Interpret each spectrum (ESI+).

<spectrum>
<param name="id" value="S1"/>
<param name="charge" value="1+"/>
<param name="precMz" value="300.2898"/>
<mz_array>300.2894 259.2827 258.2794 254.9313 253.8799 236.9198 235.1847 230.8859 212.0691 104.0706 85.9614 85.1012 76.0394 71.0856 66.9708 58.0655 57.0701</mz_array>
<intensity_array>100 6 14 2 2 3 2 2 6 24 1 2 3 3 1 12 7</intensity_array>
<ion>"C18H38NO2+ (precursor)" "" "C16H36NO+ loss of C2H2O" "" "" "" "" "" "" "C4H10NO2+ loss of C14H28" "" "C6H13+" "C2H6NO2+" "C5H11+" "" "C3H8N+" "C4H9+"</ion>
</spectrum>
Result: Composition C18H38NO2+; not identified further. Retention time: 6.5 min.

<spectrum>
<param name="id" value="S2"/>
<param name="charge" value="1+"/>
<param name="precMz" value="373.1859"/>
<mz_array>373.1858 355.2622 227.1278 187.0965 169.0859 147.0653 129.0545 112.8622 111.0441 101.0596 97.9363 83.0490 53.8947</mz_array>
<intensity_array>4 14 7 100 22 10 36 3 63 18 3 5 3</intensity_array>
<ion>"C18H29O8+ (precursor)" "" "C12H19O4+ loss of C6H10O4" "C9H15O4+ loss of C9H14O4" "C9H13O3+" "C6H11O4+" "C6H9O3+" "" "C6H7O2+" "C5H9O2+" "" "C5H7O+" ""</ion>
</spectrum>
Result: Composition C18H29O8+; not identified further. Retention time: 5.9 min.

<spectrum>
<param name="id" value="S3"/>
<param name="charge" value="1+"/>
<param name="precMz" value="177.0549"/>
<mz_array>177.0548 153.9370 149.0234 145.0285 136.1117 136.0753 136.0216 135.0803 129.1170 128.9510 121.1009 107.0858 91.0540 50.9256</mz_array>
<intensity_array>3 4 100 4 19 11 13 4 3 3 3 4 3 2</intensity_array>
<ion>"C10H9O3+ (precursor)" "" "C8H5O3+ loss of C2H4" "" "" "" "" "" "" "" "" "" "" ""</ion>
</spectrum>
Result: Composition C10H9O3+; not identified further. Possibly formed in the source. Retention time: 5.9 min.

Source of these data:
Acquired on: Q Exactive
Method: LC-MS/MS, Q Exactive, DDA
Run type: blank
Project: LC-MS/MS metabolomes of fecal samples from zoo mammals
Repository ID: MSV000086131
